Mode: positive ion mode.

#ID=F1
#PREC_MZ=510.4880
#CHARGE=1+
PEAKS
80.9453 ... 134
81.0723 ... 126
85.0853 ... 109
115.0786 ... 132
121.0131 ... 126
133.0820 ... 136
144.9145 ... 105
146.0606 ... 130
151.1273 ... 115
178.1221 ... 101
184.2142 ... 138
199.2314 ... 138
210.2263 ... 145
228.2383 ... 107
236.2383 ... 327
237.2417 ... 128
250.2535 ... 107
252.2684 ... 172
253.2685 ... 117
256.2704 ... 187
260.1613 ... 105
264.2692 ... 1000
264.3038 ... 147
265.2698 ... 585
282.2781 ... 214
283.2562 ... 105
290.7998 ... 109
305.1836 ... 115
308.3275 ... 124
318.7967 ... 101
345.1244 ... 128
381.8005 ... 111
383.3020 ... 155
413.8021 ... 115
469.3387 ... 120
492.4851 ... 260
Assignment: Level 3: Cer 32:1;O2 | C32H63NO3 | [M+H]+. Sum composition; the individual chains are not resolved. Elutes at 680 s.
Fragment ions: 282.2781 = C18H36NO+; 264.2692 = C18H34N+; 252.2684 = C17H34N+; 250.2535 = C17H32N+; 236.2383 = C16H30N+; 178.1221 = C11H16NO+

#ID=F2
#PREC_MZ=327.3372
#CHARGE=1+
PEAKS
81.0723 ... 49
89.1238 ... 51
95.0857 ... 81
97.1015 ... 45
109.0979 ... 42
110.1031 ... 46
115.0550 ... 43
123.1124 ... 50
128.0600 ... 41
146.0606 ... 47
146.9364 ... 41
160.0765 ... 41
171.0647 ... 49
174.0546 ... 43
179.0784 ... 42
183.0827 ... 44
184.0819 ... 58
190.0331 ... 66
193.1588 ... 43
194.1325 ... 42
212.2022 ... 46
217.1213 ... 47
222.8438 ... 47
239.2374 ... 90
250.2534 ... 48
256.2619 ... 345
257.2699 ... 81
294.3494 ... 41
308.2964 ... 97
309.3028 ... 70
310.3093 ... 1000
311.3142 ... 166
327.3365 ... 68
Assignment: Likely formula C20H42N2O ([M+H]+, ion C20H43N2O+). Class: Fatty Acyls. Elutes at 404 s.
Fragment ions: 327.3365 = C20H43N2O+ (precursor); 310.3093 = C20H40NO+; 256.2619 = C16H34NO+; 250.2534 = C17H32N+; 239.2374 = C16H31O+; 212.2022 = C13H26NO+; 97.1015 = C7H13+; 95.0857 = C7H11+
Possible structures for C20H42N2O [M+H]+ (probability): 0.18 palmitoylputrescine, CCCCCCCCCCCCCCCC(=O)NCCCCN; 0.11 N-(2-aminoethyl)octadecanamide, CCCCCCCCCCCCCCCCCC(=O)NCCN; 0.04 4-amino-N-hexadecylbutanamide, CCCCCCCCCCCCCCCCNC(=O)CCCN; 0.67 none of these

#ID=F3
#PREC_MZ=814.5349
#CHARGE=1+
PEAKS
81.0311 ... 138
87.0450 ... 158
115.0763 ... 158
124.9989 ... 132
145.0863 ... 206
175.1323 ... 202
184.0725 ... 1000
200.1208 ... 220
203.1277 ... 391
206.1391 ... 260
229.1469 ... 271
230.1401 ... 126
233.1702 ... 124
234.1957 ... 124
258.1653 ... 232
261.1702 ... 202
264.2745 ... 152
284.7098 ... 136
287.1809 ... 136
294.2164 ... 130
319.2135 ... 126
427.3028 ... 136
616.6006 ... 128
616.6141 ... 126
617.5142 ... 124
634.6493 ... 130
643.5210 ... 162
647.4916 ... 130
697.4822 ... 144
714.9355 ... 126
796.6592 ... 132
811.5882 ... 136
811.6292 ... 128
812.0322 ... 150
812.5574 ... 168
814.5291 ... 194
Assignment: Formula only (level 4): ion C47H77NO8P+; adduct uncertain. Elutes at 635 s.
Fragment ions: 814.5291 = C47H77NO8P+ (precursor); 643.5210 = C41H72O3P+; 617.5142 = C39H69O5+; 287.1809 = C22H23+; 261.1702 = C13H25O5+; 230.1401 = C11H20NO4+; 206.1391 = C9H20NO4+; 203.1277 = C10H19O4+; 184.0725 = C5H15NO4P+; 175.1323 = C9H19O3+; 145.0863 = C7H13O3+; 124.9989 = C2H6O4P+; 115.0763 = C6H11O2+; 87.0450 = C4H7O2+

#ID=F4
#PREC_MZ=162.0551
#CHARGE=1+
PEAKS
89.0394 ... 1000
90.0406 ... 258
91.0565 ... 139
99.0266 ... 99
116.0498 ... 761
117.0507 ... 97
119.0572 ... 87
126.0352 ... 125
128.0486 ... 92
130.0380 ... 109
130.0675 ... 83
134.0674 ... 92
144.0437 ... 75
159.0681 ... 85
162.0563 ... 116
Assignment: The ion is C9H8NO2+. This ion alone may not settle the call. Elutes at 204 s.
Fragment ions: 162.0563 = C9H8NO2+ (precursor); 144.0437 = C9H6NO+; 116.0498 = C8H6N+; 89.0394 = C7H5+

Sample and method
Species named by the depositors: Homo sapiens
MS platform: maXis
Study design: Cystic fibrosis bacterial and fungal isolates were grown in artificial sputum medium in plate format and profiled by LC-MS/MS. The design is a collection of isolates with blanks and mixed-culture controls, not a designed comparison.
Preparation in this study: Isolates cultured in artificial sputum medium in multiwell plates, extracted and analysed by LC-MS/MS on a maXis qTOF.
Material: culture
Medium: artificial sputum medium
Data set: CF Strains ASM Media
